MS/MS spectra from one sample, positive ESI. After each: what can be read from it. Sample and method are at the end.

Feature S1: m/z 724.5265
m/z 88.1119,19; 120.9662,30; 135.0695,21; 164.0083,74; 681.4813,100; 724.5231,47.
[M+Na]+ of PE O-34:2, C39H76NO7P. Another ion of the same compound would help confirm this.
Peaks: 724.5231: precursor; 681.4813: C37H71NaO7P+; 164.0083: C2H8NNaO4P+; 88.1119: C5H14N+

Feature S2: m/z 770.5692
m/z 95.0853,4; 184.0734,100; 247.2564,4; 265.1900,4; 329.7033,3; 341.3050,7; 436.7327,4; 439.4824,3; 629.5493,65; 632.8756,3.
Ion formula C43H81NO8P+; adduct and structure open. Likely class: Glycerophospholipids.
Peaks: 629.5493: C41H73O4+; 341.3050: C21H41O3+; 184.0734: C5H15NO4P+; 95.0853: C7H11+

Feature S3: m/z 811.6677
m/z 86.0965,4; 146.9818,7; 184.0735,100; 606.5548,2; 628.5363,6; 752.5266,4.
[M+H]+ of SM 42:3;O2, C47H91N2O6P.
Peaks: 184.0735: C5H15NO4P+; 86.0965: C5H12N+

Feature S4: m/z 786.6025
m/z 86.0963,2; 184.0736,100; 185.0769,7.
Ion formula C44H85NO8P+; adduct and structure open.
Peaks: 184.0736: C5H15NO4P+

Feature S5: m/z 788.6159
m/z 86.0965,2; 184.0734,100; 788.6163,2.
C44H87NO8P+; most likely C44H86NO8P as [M+H]+. No structure assigned.
Peaks: 788.6163: precursor; 184.0734: C5H15NO4P+

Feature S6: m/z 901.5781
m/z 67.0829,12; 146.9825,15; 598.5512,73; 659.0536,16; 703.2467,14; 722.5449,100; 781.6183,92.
Not annotated.

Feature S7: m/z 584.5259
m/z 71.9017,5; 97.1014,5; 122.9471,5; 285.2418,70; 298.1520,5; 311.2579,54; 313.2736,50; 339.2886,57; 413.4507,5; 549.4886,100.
Level 3: DG 32:1 | C35H66O5 | [M+NH4]+. Sum composition; the individual chains are not resolved.
Peaks: 549.4886: C35H65O4+; 339.2886: C21H39O3+; 313.2736: C19H37O3+; 311.2579: C19H35O3+; 285.2418: C17H33O3+; 97.1014: C7H13+

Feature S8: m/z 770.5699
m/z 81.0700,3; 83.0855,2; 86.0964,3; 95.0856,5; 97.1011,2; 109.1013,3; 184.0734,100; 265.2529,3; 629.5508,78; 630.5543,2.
Ion formula C43H81NO8P+; adduct and structure open. Likely class: Glycerophospholipids.
Peaks: 629.5508: C41H73O4+; 184.0734: C5H15NO4P+; 95.0856: C7H11+

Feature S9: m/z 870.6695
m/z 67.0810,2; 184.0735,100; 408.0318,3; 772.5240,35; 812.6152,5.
No annotation.

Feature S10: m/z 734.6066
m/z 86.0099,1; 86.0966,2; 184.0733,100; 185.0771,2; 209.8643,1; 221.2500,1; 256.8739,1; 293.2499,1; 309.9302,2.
Lipid: PC O-33:0 (C41H84NO7P, [M+H]+).
Peaks: 184.0733: C5H15NO4P+

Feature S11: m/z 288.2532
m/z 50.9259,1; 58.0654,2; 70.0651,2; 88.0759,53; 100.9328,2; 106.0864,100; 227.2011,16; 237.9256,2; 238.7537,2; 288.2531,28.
Lauryl diethanolamide, CCCCCCCCCCCC(=O)N(CCO)CCO or a close isomer (C16H33NO3, [M+H]+). Likely class: Fatty Acyls.
Structure candidates for C16H33NO3 [M+H]+, most likely first: Lauryl diethanolamide, CCCCCCCCCCCC(=O)N(CCO)CCO, p=16%; not listed, p=84%
Peaks: 288.2531: precursor; 227.2011: C14H27O2+; 106.0864: C4H12NO2+; 88.0759: C4H10NO+

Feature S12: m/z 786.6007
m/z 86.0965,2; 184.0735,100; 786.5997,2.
Ion formula C44H85NO8P+; adduct and structure open.
Peaks: 786.5997: precursor; 184.0735: C5H15NO4P+

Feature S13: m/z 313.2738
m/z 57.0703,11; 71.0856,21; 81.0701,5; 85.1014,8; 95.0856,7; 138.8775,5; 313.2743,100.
Ion formula C19H37O3+; adduct and structure open.
Peaks: 313.2743: precursor; 95.0856: C7H11+; 85.1014: C6H13+; 81.0701: C6H9+; 71.0856: C5H11+; 57.0703: C4H9+

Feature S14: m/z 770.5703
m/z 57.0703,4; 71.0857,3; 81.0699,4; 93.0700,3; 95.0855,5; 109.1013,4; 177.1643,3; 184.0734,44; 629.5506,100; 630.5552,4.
Ion formula C43H81NO8P+; adduct and structure open.
Peaks: 629.5506: C41H73O4+; 184.0734: C5H15NO4P+; 95.0855: C7H11+; 81.0699: C6H9+

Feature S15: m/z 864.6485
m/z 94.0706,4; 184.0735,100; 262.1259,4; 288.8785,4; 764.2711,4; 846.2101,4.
Level 3: PC 42:5 | C50H90NO8P | [M+H]+.
Peaks: 184.0735: C5H15NO4P+

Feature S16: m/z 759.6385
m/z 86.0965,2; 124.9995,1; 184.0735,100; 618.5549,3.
[M+H]+ of SM 38:1;O2, C43H87N2O6P.
Peaks: 184.0735: C5H15NO4P+

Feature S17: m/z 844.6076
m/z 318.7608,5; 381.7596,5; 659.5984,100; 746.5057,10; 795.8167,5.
[M+H]+ of PS 40:2, C46H86NO10P (rule-based lipid annotation).
Peaks: 659.5984: C43H79O4+

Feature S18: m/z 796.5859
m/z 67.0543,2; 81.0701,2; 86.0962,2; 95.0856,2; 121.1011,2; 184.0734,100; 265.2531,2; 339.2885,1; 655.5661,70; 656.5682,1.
Ion formula C45H83NO8P+; adduct and structure open. Likely class: Glycerophospholipids.
Peaks: 655.5661: C43H75O4+; 184.0734: C5H15NO4P+

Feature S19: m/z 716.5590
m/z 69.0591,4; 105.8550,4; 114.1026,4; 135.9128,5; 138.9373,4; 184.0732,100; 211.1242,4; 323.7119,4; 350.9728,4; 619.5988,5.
Lipid: PC O-32:2 (C40H78NO7P, [M+H]+).
Peaks: 184.0732: C5H15NO4P+

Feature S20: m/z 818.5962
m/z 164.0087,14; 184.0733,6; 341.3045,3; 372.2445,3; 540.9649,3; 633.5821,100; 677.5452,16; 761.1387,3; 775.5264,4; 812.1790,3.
Ion formula C44H85NO10P+; adduct and structure open. Likely class: Glycerophospholipids.
Peaks: 633.5821: C41H77O4+; 184.0733: C5H15NO4P+

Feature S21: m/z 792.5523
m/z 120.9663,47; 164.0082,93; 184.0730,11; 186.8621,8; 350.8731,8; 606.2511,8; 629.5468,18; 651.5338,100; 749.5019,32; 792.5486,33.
Ion formula C43H80NNaO8P+; adduct and structure open.
Peaks: 792.5486: precursor; 629.5468: C39H74NaO4+; 164.0082: C2H8NNaO4P+

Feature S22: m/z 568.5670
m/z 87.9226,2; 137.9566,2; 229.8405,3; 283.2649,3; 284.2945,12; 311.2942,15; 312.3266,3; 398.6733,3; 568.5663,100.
Ion formula C36H74NO3+; adduct and structure open.
Peaks: 568.5663: precursor; 312.3266: C20H42NO+; 311.2942: C20H39O2+; 284.2945: C18H38NO+

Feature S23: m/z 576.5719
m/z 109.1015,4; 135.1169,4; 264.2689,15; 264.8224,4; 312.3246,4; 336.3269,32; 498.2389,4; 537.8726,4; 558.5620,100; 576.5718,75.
Ion formula C38H74NO2+; adduct and structure open.
Peaks: 576.5718: precursor; 558.5620: C38H72NO+; 336.3269: C22H42NO+; 264.2689: C18H34N+; 109.1015: C8H13+

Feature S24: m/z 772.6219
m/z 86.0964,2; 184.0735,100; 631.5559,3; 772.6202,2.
[M+H]+ of PC O-36:2, C44H86NO7P.
Peaks: 772.6202: precursor; 184.0735: C5H15NO4P+

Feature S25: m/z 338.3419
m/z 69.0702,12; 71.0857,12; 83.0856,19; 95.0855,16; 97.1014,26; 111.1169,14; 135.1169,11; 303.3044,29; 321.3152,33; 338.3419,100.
[M+H]+ of FA 22:1 amide, C22H43NO; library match, given at the level the spectrum supports.
Peaks: 338.3419: precursor; 321.3152: C22H41O+; 303.3044: C22H39+; 135.1169: C10H15+; 111.1169: C8H15+; 97.1014: C7H13+; 95.0855: C7H11+; 83.0856: C6H11+; 71.0857: C5H11+; 69.0702: C5H9+

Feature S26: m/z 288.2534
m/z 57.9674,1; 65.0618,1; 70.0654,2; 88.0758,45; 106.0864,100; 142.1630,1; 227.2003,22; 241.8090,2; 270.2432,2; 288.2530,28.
C16H33NO3, seen as [M+H]+. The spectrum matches Lauryl diethanolamide, CCCCCCCCCCCC(=O)N(CCO)CCO (MSI level 2). Chain, branch and double-bond positions are not determined.
Peaks: 288.2530: precursor; 270.2432: C16H32NO2+; 227.2003: C14H27O2+; 106.0864: C4H12NO2+; 88.0758: C4H10NO+; 70.0654: C4H8N+

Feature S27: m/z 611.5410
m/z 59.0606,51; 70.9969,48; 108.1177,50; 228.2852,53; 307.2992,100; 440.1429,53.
Unknown.

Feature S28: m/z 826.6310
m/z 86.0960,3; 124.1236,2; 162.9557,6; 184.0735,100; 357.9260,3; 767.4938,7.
Ion formula C47H89NO8P+; adduct and structure open. Likely class: Glycerophospholipids.
Peaks: 184.0735: C5H15NO4P+

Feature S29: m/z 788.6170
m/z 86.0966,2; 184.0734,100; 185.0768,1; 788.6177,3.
C44H87NO8P+; most likely C44H86NO8P as [M+H]+. No structure assigned.
Peaks: 788.6177: precursor; 184.0734: C5H15NO4P+

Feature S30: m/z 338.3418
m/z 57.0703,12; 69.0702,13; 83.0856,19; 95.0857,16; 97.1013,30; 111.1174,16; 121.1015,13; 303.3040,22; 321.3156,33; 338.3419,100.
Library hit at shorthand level: FA 22:1 amide | C22H43NO | [M+H]+.
Peaks: 338.3419: precursor; 321.3156: C22H41O+; 303.3040: C22H39+; 121.1015: C9H13+; 111.1174: C8H15+; 97.1013: C7H13+; 95.0857: C7H11+; 83.0856: C6H11+; 69.0702: C5H9+; 57.0703: C4H9+

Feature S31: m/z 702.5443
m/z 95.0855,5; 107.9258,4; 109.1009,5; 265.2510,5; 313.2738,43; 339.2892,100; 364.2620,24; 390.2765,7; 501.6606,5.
Ion formula C39H77NO7P+; adduct and structure open.
Peaks: 390.2765: C20H41NO4P+; 364.2620: C18H39NO4P+; 339.2892: C21H39O3+; 313.2738: C19H37O3+; 109.1009: C8H13+; 95.0855: C7H11+

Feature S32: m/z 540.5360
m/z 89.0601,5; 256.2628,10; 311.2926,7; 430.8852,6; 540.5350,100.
Ion formula C34H70NO3+; adduct and structure open.
Peaks: 540.5350: precursor; 256.2628: C16H34NO+

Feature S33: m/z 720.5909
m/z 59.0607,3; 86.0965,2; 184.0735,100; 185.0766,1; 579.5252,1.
Level 3: PC O-32:0 | C40H82NO7P | [M+H]+. Sum composition; the individual chains are not resolved.
Peaks: 184.0735: C5H15NO4P+

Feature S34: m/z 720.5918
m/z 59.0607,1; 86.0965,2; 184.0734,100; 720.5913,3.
[M+H]+ of PC O-32:0, C40H82NO7P.
Peaks: 720.5913: precursor; 184.0734: C5H15NO4P+

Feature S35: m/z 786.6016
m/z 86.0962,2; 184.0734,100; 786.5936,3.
Ion formula C44H85NO8P+; adduct and structure open.
Peaks: 786.5936: precursor; 184.0734: C5H15NO4P+

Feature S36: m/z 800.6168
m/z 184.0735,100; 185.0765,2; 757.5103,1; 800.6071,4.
C45H87NO8P+; most likely C45H86NO8P as [M+H]+. No structure assigned.
Peaks: 184.0735: C5H15NO4P+

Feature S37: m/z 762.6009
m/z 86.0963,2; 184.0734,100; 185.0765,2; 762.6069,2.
C42H85NO8P+; most likely C42H84NO8P as [M+H]+. No structure assigned.
Peaks: 762.6069: precursor; 184.0734: C5H15NO4P+

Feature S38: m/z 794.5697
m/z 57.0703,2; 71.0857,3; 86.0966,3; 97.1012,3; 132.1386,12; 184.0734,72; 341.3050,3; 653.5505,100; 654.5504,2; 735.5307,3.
Ion formula C45H81NO8P+; adduct and structure open.
Peaks: 653.5505: C43H73O4+; 184.0734: C5H15NO4P+; 132.1386: C7H18NO+

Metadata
Source: Homo sapiens
Acquired on: Thermo Q Exactive Orbitrap
This injection: strain: 22Rv1; extract: butanol-methanol 1:1; genotype: THEM6 knockout 2 (CRISPR); material: prostate cancer cells; chromatography: Reversed phase; Acquity CSH C18 (100 x 2.1mm, 1.7um); condition: 22rv1_T6_KO2
Project: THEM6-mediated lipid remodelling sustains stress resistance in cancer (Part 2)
